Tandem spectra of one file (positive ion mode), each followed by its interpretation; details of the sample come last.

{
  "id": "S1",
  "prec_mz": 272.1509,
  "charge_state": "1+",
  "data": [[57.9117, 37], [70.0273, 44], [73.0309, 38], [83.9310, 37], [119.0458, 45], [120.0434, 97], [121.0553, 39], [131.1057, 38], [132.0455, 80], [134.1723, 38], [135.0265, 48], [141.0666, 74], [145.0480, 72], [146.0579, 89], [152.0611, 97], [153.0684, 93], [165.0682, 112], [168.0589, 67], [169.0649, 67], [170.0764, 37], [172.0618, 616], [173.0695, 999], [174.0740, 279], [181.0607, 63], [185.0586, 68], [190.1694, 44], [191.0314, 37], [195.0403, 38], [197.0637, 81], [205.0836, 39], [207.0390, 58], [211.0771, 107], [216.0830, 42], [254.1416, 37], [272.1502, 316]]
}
Likely formula C14H17N5O ([M+H]+, ion C14H18N5O+). (p = 0.90). tR 3.5 min.
Assigned peaks: 120.0434: C7H6NO+ loss of C7H12N4; 172.0618: C8H6N5+ loss of C6H12O; 173.0695: C8H7N5+•; 272.1502: C14H18N5O+ (precursor)
Ranked candidates for C14H17N5O [M+H]+: 1,N6-4-Oxo-(2E)-nonenal-adenine, CCCCCC(=O)Cc1cnc2c3[nH]cnc3ncn12 0.21; not listed 0.79

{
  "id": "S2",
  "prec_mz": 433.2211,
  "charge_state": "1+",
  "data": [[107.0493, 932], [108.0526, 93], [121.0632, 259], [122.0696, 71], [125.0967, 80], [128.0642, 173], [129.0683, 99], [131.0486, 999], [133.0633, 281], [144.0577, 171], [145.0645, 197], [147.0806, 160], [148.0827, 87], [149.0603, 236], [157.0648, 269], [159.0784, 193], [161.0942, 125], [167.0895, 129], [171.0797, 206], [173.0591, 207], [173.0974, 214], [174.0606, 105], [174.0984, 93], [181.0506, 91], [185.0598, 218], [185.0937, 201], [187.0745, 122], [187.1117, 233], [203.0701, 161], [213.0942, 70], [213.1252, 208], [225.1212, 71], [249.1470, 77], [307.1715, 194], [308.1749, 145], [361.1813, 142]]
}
Likely formula C24H32O7 ([M+H]+, ion C24H33O7+). (p = 0.82). tR 3.8 min.
Assigned peaks: 107.0493: C7H7O+; 125.0967: C8H13O+; 131.0486: C9H7O+; 144.0577: C10H8O+•; 145.0645: C10H9O+; 147.0806: C10H11O+; 149.0603: C9H9O2+; 157.0648: C11H9O+; 171.0797: C12H11O+; 173.0591: C11H9O2+; 181.0506: C9H9O4+; 185.0598: C12H9O2+; 187.0745: C12H11O2+; 187.1117: C13H15O+; 203.0701: C12H11O3+; 249.1470: C15H21O3+ loss of C9H12O4; 361.1813: C24H25O3+ loss of H8O4

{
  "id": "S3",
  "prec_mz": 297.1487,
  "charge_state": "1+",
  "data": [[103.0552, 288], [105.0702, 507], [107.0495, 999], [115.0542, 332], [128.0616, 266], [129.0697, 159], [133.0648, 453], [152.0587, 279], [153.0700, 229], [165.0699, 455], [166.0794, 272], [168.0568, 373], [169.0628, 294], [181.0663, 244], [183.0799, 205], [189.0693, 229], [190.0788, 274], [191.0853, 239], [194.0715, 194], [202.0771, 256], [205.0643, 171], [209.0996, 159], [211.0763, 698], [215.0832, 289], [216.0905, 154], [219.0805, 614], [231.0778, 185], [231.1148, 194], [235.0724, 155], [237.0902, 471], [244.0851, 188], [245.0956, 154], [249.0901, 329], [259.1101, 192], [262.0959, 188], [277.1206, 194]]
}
Best ion formula, uncertain: C19H21O3+. (p = 0.88). tR 3.9 min.
Assigned peaks: 103.0552: C8H7+ loss of C11H14O3; 105.0702: C8H9+ loss of C11H12O3; 107.0495: C7H7O+ loss of C12H14O2; 115.0542: C9H7+ loss of C10H14O3; 128.0616: C10H8+•; 129.0697: C10H9+ loss of C9H12O3; 133.0648: C9H9O+ loss of C10H12O2; 153.0700: C12H9+ loss of C7H12O3; 165.0699: C13H9+ loss of C6H12O3; 168.0568: C12H8O+•; 183.0799: C13H11O+ loss of C6H10O2; 190.0788: C15H10+•; 191.0853: C15H11+ loss of C4H10O3; 194.0715: C14H10O+•; 202.0771: C16H10+•; 211.0763: C14H11O2+ loss of C5H10O; 219.0805: C16H11O+ loss of C3H10O2; 237.0902: C16H13O2+ loss of C3H8O; 245.0956: C18H13O+ loss of CH8O2; 249.0901: C17H13O2+ loss of C2H8O

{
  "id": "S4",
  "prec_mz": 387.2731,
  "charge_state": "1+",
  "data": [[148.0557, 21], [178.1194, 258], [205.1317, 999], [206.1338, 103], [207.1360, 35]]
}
The ion is C20H36N4NaO2+. (p = 0.98). tR 3.6 min.
Assigned peaks: 178.1194: C9H17NNaO+; 205.1317: C10H18N2NaO+ loss of C10H18N2O

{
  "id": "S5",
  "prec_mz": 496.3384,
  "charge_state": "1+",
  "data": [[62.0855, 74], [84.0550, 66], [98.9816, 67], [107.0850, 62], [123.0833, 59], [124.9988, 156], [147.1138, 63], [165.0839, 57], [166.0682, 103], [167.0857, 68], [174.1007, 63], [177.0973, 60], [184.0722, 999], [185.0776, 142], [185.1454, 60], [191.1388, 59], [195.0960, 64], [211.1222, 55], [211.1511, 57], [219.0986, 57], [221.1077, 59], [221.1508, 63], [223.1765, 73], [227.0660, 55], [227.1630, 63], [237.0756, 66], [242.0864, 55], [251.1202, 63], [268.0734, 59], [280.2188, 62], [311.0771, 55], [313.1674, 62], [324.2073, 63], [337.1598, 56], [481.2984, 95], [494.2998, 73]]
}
The ion is C24H51NO7P+. (p = 0.97). tR 5.5 min.
Assigned peaks: 107.0850: C8H11+; 124.9988: C2H6O4P+; 167.0857: C13H11+; 184.0722: C5H15NO4P+; 227.1630: C13H23O3+

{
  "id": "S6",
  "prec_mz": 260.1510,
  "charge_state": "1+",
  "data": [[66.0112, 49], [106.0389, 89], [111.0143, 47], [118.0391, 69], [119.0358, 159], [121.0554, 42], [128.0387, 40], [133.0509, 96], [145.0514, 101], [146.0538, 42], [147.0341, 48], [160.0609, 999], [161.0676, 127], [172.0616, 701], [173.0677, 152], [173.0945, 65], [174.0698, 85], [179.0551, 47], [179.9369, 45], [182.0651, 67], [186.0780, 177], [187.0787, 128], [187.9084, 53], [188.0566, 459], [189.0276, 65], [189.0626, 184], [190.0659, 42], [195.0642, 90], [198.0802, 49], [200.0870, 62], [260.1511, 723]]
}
[M+H]+ of C13H17N5O. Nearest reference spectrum 1,N6-Hydroxy-epoxyoctenal-adenine, CCCCCC(O)c1cnc2c3nc[nH]c3ncn12; the fit is partial, so an isomer is as likely. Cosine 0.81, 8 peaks. tR 3.3 min.
Assigned peaks: 119.0358: C5H3N4+ loss of C8H15NO; 145.0514: C7H5N4+ loss of C6H13NO; 160.0609: C7H6N5+ loss of C6H12O; 172.0616: C8H6N5+ loss of C5H12O; 186.0780: C9H8N5+ loss of C4H10O; 188.0566: C8H6N5O+ loss of C5H12; 260.1511: C13H18N5O+ (precursor)

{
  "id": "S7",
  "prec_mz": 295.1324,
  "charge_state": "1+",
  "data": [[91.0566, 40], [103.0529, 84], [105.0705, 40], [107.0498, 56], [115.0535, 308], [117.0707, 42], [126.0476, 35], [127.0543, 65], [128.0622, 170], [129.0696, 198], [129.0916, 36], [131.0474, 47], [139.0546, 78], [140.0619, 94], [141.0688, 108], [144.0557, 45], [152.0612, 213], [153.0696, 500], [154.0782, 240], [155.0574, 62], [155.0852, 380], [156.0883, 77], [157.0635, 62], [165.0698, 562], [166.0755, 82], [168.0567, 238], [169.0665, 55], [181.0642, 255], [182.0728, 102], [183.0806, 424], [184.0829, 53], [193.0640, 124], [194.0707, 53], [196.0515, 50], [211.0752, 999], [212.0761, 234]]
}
The ion is C19H19O3+. (p = 1.00). tR 4.7 min.
Assigned peaks: 105.0705: C8H9+ loss of C11H10O3; 107.0498: C7H7O+ loss of C12H12O2; 115.0535: C9H7+ loss of C10H12O3; 117.0707: C9H9+ loss of C10H10O3; 127.0543: C10H7+ loss of C9H12O3; 128.0622: C10H8+•; 129.0696: C10H9+ loss of C9H10O3; 139.0546: C11H7+ loss of C8H12O3; 141.0688: C11H9+ loss of C8H10O3; 152.0612: C12H8+•; 153.0696: C12H9+ loss of C7H10O3; 154.0782: C12H10+•; 155.0852: C12H11+ loss of C7H8O3; 165.0698: C13H9+ loss of C6H10O3; 168.0567: C12H8O+•; 181.0642: C13H9O+ loss of C6H10O2; 182.0728: C13H10O+•; 183.0806: C13H11O+ loss of C6H8O2; 193.0640: C14H9O+ loss of C5H10O2; 211.0752: C14H11O2+ loss of C5H8O

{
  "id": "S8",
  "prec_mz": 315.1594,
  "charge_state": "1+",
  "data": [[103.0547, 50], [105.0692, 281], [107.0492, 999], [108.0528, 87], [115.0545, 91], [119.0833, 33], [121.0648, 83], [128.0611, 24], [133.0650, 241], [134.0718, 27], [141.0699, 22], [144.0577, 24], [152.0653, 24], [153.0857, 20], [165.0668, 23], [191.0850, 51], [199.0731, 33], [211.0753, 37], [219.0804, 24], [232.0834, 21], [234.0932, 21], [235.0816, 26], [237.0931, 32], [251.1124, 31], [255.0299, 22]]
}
Level 3: C19H22O4 | [M+H]+ | Platyphyllonol or isomer | O=C(CCc1ccc(O)cc1)CC(O)CCc1ccc(O)cc1. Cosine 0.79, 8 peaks. tR 3.5 min.
Assigned peaks: 103.0547: C8H7+; 105.0692: C8H9+; 107.0492: C7H7O+; 115.0545: C9H7+; 121.0648: C8H9O+ loss of C11H14O3; 133.0650: C9H9O+ loss of C10H14O3

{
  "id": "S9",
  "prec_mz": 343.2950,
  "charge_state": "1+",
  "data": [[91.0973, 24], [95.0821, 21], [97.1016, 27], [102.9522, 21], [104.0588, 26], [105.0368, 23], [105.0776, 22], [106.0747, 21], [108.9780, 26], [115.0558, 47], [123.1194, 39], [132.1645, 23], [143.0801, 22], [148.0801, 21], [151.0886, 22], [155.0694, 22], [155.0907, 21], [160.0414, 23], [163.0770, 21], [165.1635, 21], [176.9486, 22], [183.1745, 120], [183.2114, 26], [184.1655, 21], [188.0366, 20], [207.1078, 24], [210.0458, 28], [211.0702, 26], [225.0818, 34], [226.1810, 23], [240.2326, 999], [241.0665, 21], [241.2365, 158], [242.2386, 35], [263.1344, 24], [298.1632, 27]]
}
The ion is C19H39N2O3+. (p = 1.00). tR 4.6 min.
Assigned peaks: 183.1745: C12H23O+ loss of C7H16N2O2; 240.2326: C15H30NO+ loss of C4H9NO2

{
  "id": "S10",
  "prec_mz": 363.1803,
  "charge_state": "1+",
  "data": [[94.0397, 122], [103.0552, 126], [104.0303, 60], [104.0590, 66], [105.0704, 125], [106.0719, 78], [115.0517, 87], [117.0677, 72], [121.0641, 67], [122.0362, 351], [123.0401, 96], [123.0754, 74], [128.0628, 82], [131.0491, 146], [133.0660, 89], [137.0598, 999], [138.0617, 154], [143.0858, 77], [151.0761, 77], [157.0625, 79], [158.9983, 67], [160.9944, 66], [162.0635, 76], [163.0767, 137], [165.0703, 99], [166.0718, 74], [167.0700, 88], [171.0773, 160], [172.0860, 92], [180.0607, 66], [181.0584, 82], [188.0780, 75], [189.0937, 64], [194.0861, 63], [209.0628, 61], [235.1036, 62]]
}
Likely formula C20H26O6 ([M+H]+, ion C20H27O6+). (p = 0.92). tR 3.3 min.
Assigned peaks: 103.0552: C8H7+; 105.0704: C8H9+; 121.0641: C8H9O+; 122.0362: C7H6O2+•; 131.0491: C9H7O+; 137.0598: C8H9O2+; 143.0858: C11H11+; 151.0761: C9H11O2+; 165.0703: C13H9+ loss of C7H18O6; 167.0700: C9H11O3+ loss of C11H16O3
Ranked candidates for C20H26O6 [M+H]+: Secoisolariciresinol, COc1cc(CC(CO)C(CO)Cc2ccc(O)c(OC)c2)ccc1O 0.35; Ligraminol E, COc1cc(CC(CO)Oc2ccc(CCCO)cc2OC)ccc1O 0.07; Tetrahydrodehydrodiconiferyl alcohol, COc1cc(CC(CO)c2cc(CCCO)cc(OC)c2O)ccc1O 0.07; not listed 0.51

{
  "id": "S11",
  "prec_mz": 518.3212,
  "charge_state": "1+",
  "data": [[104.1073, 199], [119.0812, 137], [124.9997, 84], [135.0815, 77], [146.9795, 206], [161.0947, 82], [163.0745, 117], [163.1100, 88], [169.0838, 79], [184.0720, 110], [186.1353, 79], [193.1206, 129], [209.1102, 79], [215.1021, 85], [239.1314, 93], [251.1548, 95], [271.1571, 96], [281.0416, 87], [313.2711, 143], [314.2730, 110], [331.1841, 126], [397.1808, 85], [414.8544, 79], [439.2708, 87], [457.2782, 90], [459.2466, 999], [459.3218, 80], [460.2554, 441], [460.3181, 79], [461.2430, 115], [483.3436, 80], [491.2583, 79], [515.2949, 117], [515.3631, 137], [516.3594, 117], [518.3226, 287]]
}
[M+Na]+ of LPC 16:0, C24H50NO7P. (p = 0.93). tR 5.6 min.
Assigned peaks: 104.1073: C5H14NO+; 163.0745: C10H11O2+; 163.1100: C9H16NaO+; 169.0838: C7H14NaO3+; 193.1206: C10H18NaO2+; 459.2466: C21H41NaO7P+ loss of C3H9N; 459.3218: C23H49NaO5P+ loss of CHNO2; 518.3226: C24H50NNaO7P+ (precursor)

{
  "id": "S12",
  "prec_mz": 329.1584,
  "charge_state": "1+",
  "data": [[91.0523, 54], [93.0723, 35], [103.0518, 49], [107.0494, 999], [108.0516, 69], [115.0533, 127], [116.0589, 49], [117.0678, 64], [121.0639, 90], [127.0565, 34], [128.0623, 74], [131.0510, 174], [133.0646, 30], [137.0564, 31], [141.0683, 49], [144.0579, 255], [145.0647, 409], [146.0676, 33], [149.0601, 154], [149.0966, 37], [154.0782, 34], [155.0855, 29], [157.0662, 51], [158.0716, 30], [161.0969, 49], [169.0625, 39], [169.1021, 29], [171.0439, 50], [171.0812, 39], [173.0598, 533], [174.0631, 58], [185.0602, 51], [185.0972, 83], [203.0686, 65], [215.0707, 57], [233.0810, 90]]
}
Likely formula C16H24O7 ([M+H]+, ion C16H25O7+). (p = 0.97). tR 2.9 min.
Assigned peaks: 107.0494: C7H7O+; 115.0533: C9H7+; 121.0639: C8H9O+; 144.0579: C10H8O+•; 145.0647: C10H9O+ loss of C6H16O6; 149.0601: C9H9O2+ loss of C7H16O5; 161.0969: C11H13O+ loss of C5H12O6; 171.0439: C11H7O2+ loss of C5H18O5; 173.0598: C11H9O2+ loss of C5H16O5; 215.0707: C13H11O3+ loss of C3H14O4; 233.0810: C13H13O4+ loss of C3H12O3

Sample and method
Species named by the depositors: Homo sapiens
Acquired on: maXis
Study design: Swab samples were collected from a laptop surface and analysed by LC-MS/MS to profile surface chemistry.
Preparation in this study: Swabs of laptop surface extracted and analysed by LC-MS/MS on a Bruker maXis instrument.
Setting: laptop surface
Material: laptop surface swab
Dataset: laptop v3
Accession: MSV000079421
